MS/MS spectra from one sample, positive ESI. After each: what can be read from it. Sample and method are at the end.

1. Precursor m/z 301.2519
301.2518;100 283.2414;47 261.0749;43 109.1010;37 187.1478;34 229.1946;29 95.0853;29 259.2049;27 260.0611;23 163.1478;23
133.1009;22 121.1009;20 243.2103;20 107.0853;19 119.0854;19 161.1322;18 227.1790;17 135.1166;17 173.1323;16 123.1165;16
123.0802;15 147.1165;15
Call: Ion formula C21H33O+; adduct and structure open. RT = 8.9 min.
Peak assignments: 95.0853 = C7H11+; 107.0853 = C8H11+; 109.1010 = C8H13+; 119.0854 = C9H11+; 121.1009 = C9H13+; 123.0802 = C8H11O+; 123.1165 = C9H15+; 133.1009 = C10H13+; 135.1166 = C10H15+; 147.1165 = C11H15+; 161.1322 = C12H17+; 163.1478 = C12H19+; 173.1323 = C13H17+; 187.1478 = C14H19+; 227.1790 = C17H23+; 229.1946 = C17H25+; 243.2103 = C18H27+; 259.2049 = C18H27O+; 283.2414 = C21H31+; 301.2518 = precursor

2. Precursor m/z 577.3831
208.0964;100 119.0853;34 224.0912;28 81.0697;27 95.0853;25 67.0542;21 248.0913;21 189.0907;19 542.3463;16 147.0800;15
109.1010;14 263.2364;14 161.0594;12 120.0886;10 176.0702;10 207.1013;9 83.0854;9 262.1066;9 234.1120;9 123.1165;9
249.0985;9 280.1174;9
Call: C32H53N2O7+; most likely C32H49NO7 as [M+NH4]+. No structure assigned. RT = 8.2 min.
Peak assignments: 67.0542 = C5H7+; 81.0697 = C6H9+; 83.0854 = C6H11+; 95.0853 = C7H11+; 109.1010 = C8H13+; 119.0853 = C9H11+; 123.1165 = C9H15+; 147.0800 = C10H11O+; 161.0594 = C10H9O2+; 176.0702 = C10H10NO2+; 189.0907 = C12H13O2+; 207.1013 = C12H15O3+; 208.0964 = C11H14NO3+; 224.0912 = C11H14NO4+; 234.1120 = C13H16NO3+; 248.0913 = C13H14NO4+; 262.1066 = C14H16NO4+; 263.2364 = C18H31O+; 280.1174 = C14H18NO5+; 542.3463 = C32H48NO6+

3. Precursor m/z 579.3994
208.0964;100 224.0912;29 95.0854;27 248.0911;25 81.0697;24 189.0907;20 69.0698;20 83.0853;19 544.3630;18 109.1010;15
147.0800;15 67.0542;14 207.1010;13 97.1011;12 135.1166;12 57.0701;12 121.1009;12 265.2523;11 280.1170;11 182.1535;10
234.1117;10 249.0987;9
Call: C32H55N2O7+; most likely C32H51NO7 as [M+NH4]+. No structure assigned. RT = 8.6 min.
Peak assignments: 57.0701 = C4H9+; 67.0542 = C5H7+; 69.0698 = C5H9+; 81.0697 = C6H9+; 83.0853 = C6H11+; 95.0854 = C7H11+; 97.1011 = C7H13+; 109.1010 = C8H13+; 121.1009 = C9H13+; 135.1166 = C10H15+; 147.0800 = C10H11O+; 182.1535 = C11H20NO+; 189.0907 = C12H13O2+; 207.1010 = C12H15O3+; 208.0964 = C11H14NO3+; 224.0912 = C11H14NO4+; 234.1117 = C13H16NO3+; 248.0911 = C13H14NO4+; 265.2523 = C18H33O+; 280.1170 = C14H18NO5+; 544.3630 = C32H50NO6+

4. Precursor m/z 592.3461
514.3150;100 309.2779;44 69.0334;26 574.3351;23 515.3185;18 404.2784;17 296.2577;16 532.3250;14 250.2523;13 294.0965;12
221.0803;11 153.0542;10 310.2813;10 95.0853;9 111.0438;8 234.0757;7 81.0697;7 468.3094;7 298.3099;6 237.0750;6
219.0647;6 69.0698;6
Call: Ion formula probably C32H50NO9+. RT = 8.5 min.
Peak assignments: 69.0334 = C4H5O+; 69.0698 = C5H9+; 81.0697 = C6H9+; 95.0853 = C7H11+; 111.0438 = C6H7O2+; 153.0542 = C8H9O3+; 219.0647 = C12H11O4+; 221.0803 = C12H13O4+; 234.0757 = C12H12NO4+; 237.0750 = C12H13O5+; 250.2523 = C17H32N+; 294.0965 = C14H16NO6+; 296.2577 = C18H34NO2+; 298.3099 = C19H40NO+; 309.2779 = C20H37O2+; 404.2784 = C24H38NO4+; 468.3094 = C29H42NO4+; 514.3150 = C30H44NO6+; 532.3250 = C30H46NO7+; 574.3351 = C32H48NO8+

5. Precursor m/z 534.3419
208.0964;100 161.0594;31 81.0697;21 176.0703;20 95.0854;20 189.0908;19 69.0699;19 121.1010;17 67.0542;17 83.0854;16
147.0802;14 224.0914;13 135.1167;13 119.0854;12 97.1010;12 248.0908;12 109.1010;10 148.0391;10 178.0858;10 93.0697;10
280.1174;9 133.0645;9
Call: C30H48NO7+; most likely C30H47NO7 as [M+H]+. No structure assigned. RT = 8.0 min.
Peak assignments: 67.0542 = C5H7+; 69.0699 = C5H9+; 81.0697 = C6H9+; 83.0854 = C6H11+; 93.0697 = C7H9+; 95.0854 = C7H11+; 97.1010 = C7H13+; 109.1010 = C8H13+; 119.0854 = C9H11+; 121.1010 = C9H13+; 133.0645 = C9H9O+; 135.1167 = C10H15+; 147.0802 = C10H11O+; 148.0391 = C8H6NO2+; 161.0594 = C10H9O2+; 176.0703 = C10H10NO2+; 178.0858 = C10H12NO2+; 189.0908 = C12H13O2+; 208.0964 = C11H14NO3+; 224.0914 = C11H14NO4+; 248.0908 = C13H14NO4+; 280.1174 = C14H18NO5+

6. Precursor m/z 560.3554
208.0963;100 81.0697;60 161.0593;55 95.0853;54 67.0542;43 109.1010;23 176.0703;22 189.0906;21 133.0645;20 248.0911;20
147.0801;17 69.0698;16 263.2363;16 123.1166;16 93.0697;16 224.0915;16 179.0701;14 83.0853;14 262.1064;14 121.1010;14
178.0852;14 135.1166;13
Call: Ion formula C32H50NO7+; adduct and structure open. RT = 8.3 min.
Peak assignments: 67.0542 = C5H7+; 69.0698 = C5H9+; 81.0697 = C6H9+; 83.0853 = C6H11+; 93.0697 = C7H9+; 95.0853 = C7H11+; 109.1010 = C8H13+; 121.1010 = C9H13+; 123.1166 = C9H15+; 133.0645 = C9H9O+; 135.1166 = C10H15+; 147.0801 = C10H11O+; 161.0593 = C10H9O2+; 176.0703 = C10H10NO2+; 178.0852 = C10H12NO2+; 179.0701 = C10H11O3+; 189.0906 = C12H13O2+; 208.0963 = C11H14NO3+; 224.0915 = C11H14NO4+; 248.0911 = C13H14NO4+; 262.1064 = C14H16NO4+; 263.2363 = C18H31O+

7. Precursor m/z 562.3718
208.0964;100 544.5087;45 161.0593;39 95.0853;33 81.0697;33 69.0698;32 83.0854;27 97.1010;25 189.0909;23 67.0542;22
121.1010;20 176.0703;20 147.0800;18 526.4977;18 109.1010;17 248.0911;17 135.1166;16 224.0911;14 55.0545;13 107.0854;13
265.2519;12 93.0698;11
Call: Ion formula C32H52NO7+; adduct and structure open. RT = 8.7 min.
Peak assignments: 55.0545 = C4H7+; 67.0542 = C5H7+; 69.0698 = C5H9+; 81.0697 = C6H9+; 83.0854 = C6H11+; 93.0698 = C7H9+; 95.0853 = C7H11+; 97.1010 = C7H13+; 107.0854 = C8H11+; 109.1010 = C8H13+; 121.1010 = C9H13+; 135.1166 = C10H15+; 147.0800 = C10H11O+; 161.0593 = C10H9O2+; 176.0703 = C10H10NO2+; 189.0909 = C12H13O2+; 208.0964 = C11H14NO3+; 224.0911 = C11H14NO4+; 248.0911 = C13H14NO4+; 265.2519 = C18H33O+

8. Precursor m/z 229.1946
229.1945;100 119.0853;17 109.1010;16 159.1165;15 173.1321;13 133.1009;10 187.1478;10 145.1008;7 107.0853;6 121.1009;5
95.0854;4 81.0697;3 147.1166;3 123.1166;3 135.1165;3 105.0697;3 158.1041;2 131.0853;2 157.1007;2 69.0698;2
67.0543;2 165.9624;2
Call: Ion formula C17H25+; adduct and structure open. RT = 9.1 min.
Peak assignments: 67.0543 = C5H7+; 69.0698 = C5H9+; 81.0697 = C6H9+; 95.0854 = C7H11+; 105.0697 = C8H9+; 107.0853 = C8H11+; 109.1010 = C8H13+; 119.0853 = C9H11+; 121.1009 = C9H13+; 123.1166 = C9H15+; 131.0853 = C10H11+; 133.1009 = C10H13+; 135.1165 = C10H15+; 145.1008 = C11H13+; 147.1166 = C11H15+; 157.1007 = C12H13+; 159.1165 = C12H15+; 173.1321 = C13H17+; 187.1478 = C14H19+; 229.1945 = precursor

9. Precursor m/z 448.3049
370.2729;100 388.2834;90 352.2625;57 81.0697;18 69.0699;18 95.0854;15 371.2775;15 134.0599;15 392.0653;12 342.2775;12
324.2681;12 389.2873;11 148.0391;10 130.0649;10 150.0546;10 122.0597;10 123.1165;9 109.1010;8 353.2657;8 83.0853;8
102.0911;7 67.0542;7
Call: Ion formula C26H42NO5+; adduct and structure open. RT = 8.2 min.
Peak assignments: 67.0542 = C5H7+; 69.0699 = C5H9+; 81.0697 = C6H9+; 83.0853 = C6H11+; 95.0854 = C7H11+; 102.0911 = C5H12NO+; 109.1010 = C8H13+; 122.0597 = C7H8NO+; 123.1165 = C9H15+; 130.0649 = C9H8N+; 134.0599 = C8H8NO+; 148.0391 = C8H6NO2+; 150.0546 = C8H8NO2+; 324.2681 = C23H34N+; 342.2775 = C23H36NO+; 352.2625 = C24H34NO+; 370.2729 = C24H36NO2+; 388.2834 = C24H38NO3+

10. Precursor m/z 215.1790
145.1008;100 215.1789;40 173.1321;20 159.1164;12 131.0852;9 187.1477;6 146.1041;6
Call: Ion formula C16H23+; adduct and structure open. RT = 9.0 min.
Peak assignments: 131.0852 = C10H11+; 145.1008 = C11H13+; 159.1164 = C12H15+; 173.1321 = C13H17+; 187.1477 = C14H19+; 215.1789 = precursor

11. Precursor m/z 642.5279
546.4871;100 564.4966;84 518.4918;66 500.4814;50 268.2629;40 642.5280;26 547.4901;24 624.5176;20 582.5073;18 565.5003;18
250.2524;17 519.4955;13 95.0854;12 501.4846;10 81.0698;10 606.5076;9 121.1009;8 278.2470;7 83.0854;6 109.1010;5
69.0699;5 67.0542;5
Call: Ion formula probably C37H72NO7+. RT = 8.2 min.
Peak assignments: 67.0542 = C5H7+; 69.0699 = C5H9+; 81.0698 = C6H9+; 83.0854 = C6H11+; 95.0854 = C7H11+; 109.1010 = C8H13+; 121.1009 = C9H13+; 250.2524 = C17H32N+; 268.2629 = C17H34NO+; 278.2470 = C18H32NO+; 500.4814 = C34H62NO+; 518.4918 = C34H64NO2+; 546.4871 = C35H64NO3+; 564.4966 = C35H66NO4+; 582.5073 = C35H68NO5+; 606.5076 = C37H68NO5+; 624.5176 = C37H70NO6+; 642.5280 = precursor

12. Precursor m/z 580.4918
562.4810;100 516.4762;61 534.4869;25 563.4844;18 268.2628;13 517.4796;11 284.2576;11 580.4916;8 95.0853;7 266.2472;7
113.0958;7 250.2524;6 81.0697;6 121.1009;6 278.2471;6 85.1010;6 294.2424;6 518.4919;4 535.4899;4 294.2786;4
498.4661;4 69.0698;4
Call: Ion formula C35H66NO5+; adduct and structure open. RT = 7.6 min.
Peak assignments: 81.0697 = C6H9+; 85.1010 = C6H13+; 95.0853 = C7H11+; 113.0958 = C7H13O+; 121.1009 = C9H13+; 250.2524 = C17H32N+; 266.2472 = C17H32NO+; 268.2628 = C17H34NO+; 278.2471 = C18H32NO+; 284.2576 = C17H34NO2+; 294.2424 = C18H32NO2+; 516.4762 = C34H62NO2+; 518.4919 = C34H64NO2+; 534.4869 = C34H64NO3+; 562.4810 = C35H64NO4+; 580.4916 = precursor

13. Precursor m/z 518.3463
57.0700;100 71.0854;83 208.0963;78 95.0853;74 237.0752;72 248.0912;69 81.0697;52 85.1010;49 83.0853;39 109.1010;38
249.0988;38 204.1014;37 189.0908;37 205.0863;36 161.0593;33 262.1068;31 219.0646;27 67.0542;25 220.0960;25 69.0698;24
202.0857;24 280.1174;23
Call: Ion formula C30H48NO6+; adduct and structure open. RT = 8.8 min.
Peak assignments: 57.0700 = C4H9+; 67.0542 = C5H7+; 69.0698 = C5H9+; 71.0854 = C5H11+; 81.0697 = C6H9+; 83.0853 = C6H11+; 85.1010 = C6H13+; 95.0853 = C7H11+; 109.1010 = C8H13+; 161.0593 = C10H9O2+; 189.0908 = C12H13O2+; 202.0857 = C12H12NO2+; 204.1014 = C12H14NO2+; 205.0863 = C12H13O3+; 208.0963 = C11H14NO3+; 219.0646 = C12H11O4+; 220.0960 = C12H14NO3+; 237.0752 = C12H13O5+; 248.0912 = C13H14NO4+; 249.0988 = C13H15NO4+•; 262.1068 = C14H16NO4+; 280.1174 = C14H18NO5+

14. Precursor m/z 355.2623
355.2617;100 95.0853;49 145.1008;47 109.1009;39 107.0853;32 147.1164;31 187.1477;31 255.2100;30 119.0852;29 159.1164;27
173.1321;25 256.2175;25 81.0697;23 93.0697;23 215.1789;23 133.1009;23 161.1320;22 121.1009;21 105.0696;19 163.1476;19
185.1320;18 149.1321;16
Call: Ion formula C24H35O2+; adduct and structure open. RT = 8.8 min.
Peak assignments: 81.0697 = C6H9+; 93.0697 = C7H9+; 95.0853 = C7H11+; 105.0696 = C8H9+; 107.0853 = C8H11+; 109.1009 = C8H13+; 119.0852 = C9H11+; 121.1009 = C9H13+; 133.1009 = C10H13+; 145.1008 = C11H13+; 147.1164 = C11H15+; 149.1321 = C11H17+; 159.1164 = C12H15+; 161.1320 = C12H17+; 163.1476 = C12H19+; 173.1321 = C13H17+; 185.1320 = C14H17+; 187.1477 = C14H19+; 215.1789 = C16H23+; 255.2100 = C19H27+; 256.2175 = C19H28+•; 355.2617 = precursor

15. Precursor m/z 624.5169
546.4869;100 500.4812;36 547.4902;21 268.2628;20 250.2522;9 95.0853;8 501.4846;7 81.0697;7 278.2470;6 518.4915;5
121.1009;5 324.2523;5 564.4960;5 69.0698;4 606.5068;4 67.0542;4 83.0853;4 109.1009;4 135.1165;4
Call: Ion formula C37H70NO6+; adduct and structure open. RT = 8.3 min.
Peak assignments: 67.0542 = C5H7+; 69.0698 = C5H9+; 81.0697 = C6H9+; 95.0853 = C7H11+; 121.1009 = C9H13+; 250.2522 = C17H32N+; 268.2628 = C17H34NO+; 278.2470 = C18H32NO+; 324.2523 = C19H34NO3+; 500.4812 = C34H62NO+; 518.4915 = C34H64NO2+; 546.4869 = C35H64NO3+; 564.4960 = C35H66NO4+; 606.5068 = C37H68NO5+

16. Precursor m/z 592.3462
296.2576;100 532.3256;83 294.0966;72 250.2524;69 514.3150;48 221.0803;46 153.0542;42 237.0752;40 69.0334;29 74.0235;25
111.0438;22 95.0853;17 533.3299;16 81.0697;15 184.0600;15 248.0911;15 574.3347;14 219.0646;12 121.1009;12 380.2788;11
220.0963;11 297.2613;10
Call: Ion formula C32H50NO9+; adduct and structure open. RT = 7.8 min.
Peak assignments: 69.0334 = C4H5O+; 74.0235 = C2H4NO2+; 81.0697 = C6H9+; 95.0853 = C7H11+; 111.0438 = C6H7O2+; 121.1009 = C9H13+; 153.0542 = C8H9O3+; 184.0600 = C8H10NO4+; 219.0646 = C12H11O4+; 220.0963 = C12H14NO3+; 221.0803 = C12H13O4+; 237.0752 = C12H13O5+; 248.0911 = C13H14NO4+; 250.2524 = C17H32N+; 294.0966 = C14H16NO6+; 296.2576 = C18H34NO2+; 380.2788 = C22H38NO4+; 514.3150 = C30H44NO6+; 532.3256 = C30H46NO7+; 574.3347 = C32H48NO8+

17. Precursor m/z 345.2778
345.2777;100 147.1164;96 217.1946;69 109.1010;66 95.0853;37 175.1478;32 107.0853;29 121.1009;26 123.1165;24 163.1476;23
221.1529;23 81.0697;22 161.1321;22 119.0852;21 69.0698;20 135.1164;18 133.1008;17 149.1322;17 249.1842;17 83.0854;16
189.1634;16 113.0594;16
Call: Ion formula C23H37O2+; adduct and structure open. RT = 8.7 min.
Peak assignments: 69.0698 = C5H9+; 81.0697 = C6H9+; 83.0854 = C6H11+; 95.0853 = C7H11+; 107.0853 = C8H11+; 109.1010 = C8H13+; 113.0594 = C6H9O2+; 119.0852 = C9H11+; 121.1009 = C9H13+; 123.1165 = C9H15+; 133.1008 = C10H13+; 135.1164 = C10H15+; 147.1164 = C11H15+; 149.1322 = C11H17+; 161.1321 = C12H17+; 163.1476 = C12H19+; 175.1478 = C13H19+; 189.1634 = C14H21+; 217.1946 = C16H25+; 221.1529 = C14H21O2+; 249.1842 = C16H25O2+; 345.2777 = precursor

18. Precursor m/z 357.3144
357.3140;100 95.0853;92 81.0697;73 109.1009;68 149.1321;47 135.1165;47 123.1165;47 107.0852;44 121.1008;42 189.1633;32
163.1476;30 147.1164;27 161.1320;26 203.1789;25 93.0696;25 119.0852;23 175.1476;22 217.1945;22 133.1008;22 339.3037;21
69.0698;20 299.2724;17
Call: Level 3: related to the [M+H-2H2O]+ ion of Protopanaxadiol, CC(C)=CCCC(C)(O)C1CCC2(C)C1C(O)CC1C3(C)CCC(O)C(C)(C)C3CCC12C, with -C5H8 (-68.0626 Da). Ion formula C25H41O+. RT = 7.6 min.
Peak assignments: 69.0698 = C5H9+; 81.0697 = C6H9+; 93.0696 = C7H9+; 95.0853 = C7H11+; 107.0852 = C8H11+; 109.1009 = C8H13+; 119.0852 = C9H11+; 121.1008 = C9H13+; 123.1165 = C9H15+; 133.1008 = C10H13+; 135.1165 = C10H15+; 147.1164 = C11H15+; 149.1321 = C11H17+; 161.1320 = C12H17+; 163.1476 = C12H19+; 175.1476 = C13H19+; 189.1633 = C14H21+; 203.1789 = C15H23+; 217.1945 = C16H25+; 339.3037 = C25H39+; 357.3140 = precursor

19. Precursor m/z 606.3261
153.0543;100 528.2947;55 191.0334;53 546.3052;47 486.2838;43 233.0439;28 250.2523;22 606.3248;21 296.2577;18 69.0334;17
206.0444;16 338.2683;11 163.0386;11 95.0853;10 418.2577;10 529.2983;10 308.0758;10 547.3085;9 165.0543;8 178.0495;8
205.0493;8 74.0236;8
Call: Ion formula C32H48NO10+; adduct and structure open. RT = 7.8 min.
Peak assignments: 69.0334 = C4H5O+; 74.0236 = C2H4NO2+; 95.0853 = C7H11+; 153.0543 = C8H9O3+; 163.0386 = C9H7O3+; 165.0543 = C9H9O3+; 178.0495 = C9H8NO3+; 191.0334 = C10H7O4+; 205.0493 = C11H9O4+; 206.0444 = C10H8NO4+; 233.0439 = C12H9O5+; 250.2523 = C17H32N+; 296.2577 = C18H34NO2+; 308.0758 = C14H14NO7+; 338.2683 = C20H36NO3+; 418.2577 = C24H36NO5+; 486.2838 = C28H40NO6+; 528.2947 = C30H42NO7+; 546.3052 = C30H44NO8+; 606.3248 = precursor

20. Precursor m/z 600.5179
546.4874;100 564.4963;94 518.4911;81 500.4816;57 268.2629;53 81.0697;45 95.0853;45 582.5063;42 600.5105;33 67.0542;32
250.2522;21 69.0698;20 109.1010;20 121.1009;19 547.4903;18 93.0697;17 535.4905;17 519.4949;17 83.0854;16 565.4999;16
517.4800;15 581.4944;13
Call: C35H70NO6+; most likely C35H69NO6 as [M+H]+. No structure assigned. RT = 7.5 min.
Peak assignments: 67.0542 = C5H7+; 69.0698 = C5H9+; 81.0697 = C6H9+; 83.0854 = C6H11+; 93.0697 = C7H9+; 95.0853 = C7H11+; 109.1010 = C8H13+; 121.1009 = C9H13+; 250.2522 = C17H32N+; 268.2629 = C17H34NO+; 500.4816 = C34H62NO+; 517.4800 = C31H65O5+; 518.4911 = C34H64NO2+; 546.4874 = C35H64NO3+; 564.4963 = C35H66NO4+; 582.5063 = C35H68NO5+

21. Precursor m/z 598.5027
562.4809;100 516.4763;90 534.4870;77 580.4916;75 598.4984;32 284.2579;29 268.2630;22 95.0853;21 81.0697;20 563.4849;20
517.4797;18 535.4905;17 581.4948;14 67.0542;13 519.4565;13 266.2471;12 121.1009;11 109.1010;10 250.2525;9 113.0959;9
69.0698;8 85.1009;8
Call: Ion formula C35H68NO6+; adduct and structure open. RT = 7.6 min.
Peak assignments: 67.0542 = C5H7+; 69.0698 = C5H9+; 81.0697 = C6H9+; 85.1009 = C6H13+; 95.0853 = C7H11+; 109.1010 = C8H13+; 113.0959 = C7H13O+; 121.1009 = C9H13+; 250.2525 = C17H32N+; 266.2471 = C17H32NO+; 268.2630 = C17H34NO+; 284.2579 = C17H34NO2+; 516.4763 = C34H62NO2+; 534.4870 = C34H64NO3+; 562.4809 = C35H64NO4+; 580.4916 = C35H66NO5+; 598.4984 = precursor

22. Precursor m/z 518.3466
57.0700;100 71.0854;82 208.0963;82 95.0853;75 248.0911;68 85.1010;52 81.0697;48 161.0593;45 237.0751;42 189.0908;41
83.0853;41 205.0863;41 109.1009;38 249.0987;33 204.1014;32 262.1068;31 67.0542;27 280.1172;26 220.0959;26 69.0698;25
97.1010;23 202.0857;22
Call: Ion formula C30H48NO6+; adduct and structure open. RT = 8.5 min.
Peak assignments: 57.0700 = C4H9+; 67.0542 = C5H7+; 69.0698 = C5H9+; 71.0854 = C5H11+; 81.0697 = C6H9+; 83.0853 = C6H11+; 85.1010 = C6H13+; 95.0853 = C7H11+; 97.1010 = C7H13+; 109.1009 = C8H13+; 161.0593 = C10H9O2+; 189.0908 = C12H13O2+; 202.0857 = C12H12NO2+; 204.1014 = C12H14NO2+; 205.0863 = C12H13O3+; 208.0963 = C11H14NO3+; 220.0959 = C12H14NO3+; 237.0751 = C12H13O5+; 248.0911 = C13H14NO4+; 249.0987 = C13H15NO4+•; 262.1068 = C14H16NO4+; 280.1172 = C14H18NO5+

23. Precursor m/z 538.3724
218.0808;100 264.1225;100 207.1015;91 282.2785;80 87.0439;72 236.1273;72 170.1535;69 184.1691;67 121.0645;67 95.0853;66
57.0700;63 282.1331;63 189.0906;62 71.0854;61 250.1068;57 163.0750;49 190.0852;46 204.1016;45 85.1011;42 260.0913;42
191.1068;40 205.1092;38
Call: Ion formula C30H52NO7+; adduct and structure open. RT = 8.7 min.
Peak assignments: 57.0700 = C4H9+; 71.0854 = C5H11+; 85.1011 = C6H13+; 87.0439 = C4H7O2+; 95.0853 = C7H11+; 121.0645 = C8H9O+; 163.0750 = C10H11O2+; 170.1535 = C10H20NO+; 184.1691 = C11H22NO+; 189.0906 = C12H13O2+; 190.0852 = C11H12NO2+; 191.1068 = C12H15O2+; 204.1016 = C12H14NO2+; 205.1092 = C12H15NO2+•; 207.1015 = C12H15O3+; 218.0808 = C12H12NO3+; 236.1273 = C13H18NO3+; 250.1068 = C13H16NO4+; 260.0913 = C14H14NO4+; 264.1225 = C14H18NO4+; 282.1331 = C14H20NO5+; 282.2785 = C18H36NO+

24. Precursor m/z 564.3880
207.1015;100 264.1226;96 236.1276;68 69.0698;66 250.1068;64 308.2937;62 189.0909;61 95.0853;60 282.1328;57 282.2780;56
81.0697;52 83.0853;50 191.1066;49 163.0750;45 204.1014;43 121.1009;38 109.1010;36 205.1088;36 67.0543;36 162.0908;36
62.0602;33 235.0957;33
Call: Ion formula C32H54NO7+; adduct and structure open. RT = 8.8 min.
Peak assignments: 62.0602 = C2H8NO+; 67.0543 = C5H7+; 69.0698 = C5H9+; 81.0697 = C6H9+; 83.0853 = C6H11+; 95.0853 = C7H11+; 109.1010 = C8H13+; 121.1009 = C9H13+; 162.0908 = C10H12NO+; 163.0750 = C10H11O2+; 189.0909 = C12H13O2+; 191.1066 = C12H15O2+; 204.1014 = C12H14NO2+; 205.1088 = C12H15NO2+•; 207.1015 = C12H15O3+; 235.0957 = C13H15O4+; 236.1276 = C13H18NO3+; 250.1068 = C13H16NO4+; 264.1226 = C14H18NO4+; 282.1328 = C14H20NO5+; 282.2780 = C18H36NO+; 308.2937 = C20H38NO+

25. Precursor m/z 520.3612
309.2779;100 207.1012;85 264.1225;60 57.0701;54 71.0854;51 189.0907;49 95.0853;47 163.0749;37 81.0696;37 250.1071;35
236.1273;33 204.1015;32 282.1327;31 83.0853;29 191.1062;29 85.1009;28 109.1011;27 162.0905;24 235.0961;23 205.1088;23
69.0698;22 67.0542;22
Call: Ion formula C30H50NO6+; adduct and structure open. RT = 8.7 min.
Peak assignments: 57.0701 = C4H9+; 67.0542 = C5H7+; 69.0698 = C5H9+; 71.0854 = C5H11+; 81.0696 = C6H9+; 83.0853 = C6H11+; 85.1009 = C6H13+; 95.0853 = C7H11+; 109.1011 = C8H13+; 162.0905 = C10H12NO+; 163.0749 = C10H11O2+; 189.0907 = C12H13O2+; 191.1062 = C12H15O2+; 204.1015 = C12H14NO2+; 205.1088 = C12H15NO2+•; 207.1012 = C12H15O3+; 235.0961 = C13H15O4+; 236.1273 = C13H18NO3+; 250.1071 = C13H16NO4+; 264.1225 = C14H18NO4+; 282.1327 = C14H20NO5+; 309.2779 = C20H37O2+

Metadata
Source: Alternaria
Instrument: Q Exactive
Sample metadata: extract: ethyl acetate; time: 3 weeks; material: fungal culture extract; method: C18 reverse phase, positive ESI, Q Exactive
Dataset: Chemical and Genetic Fungal Diversity
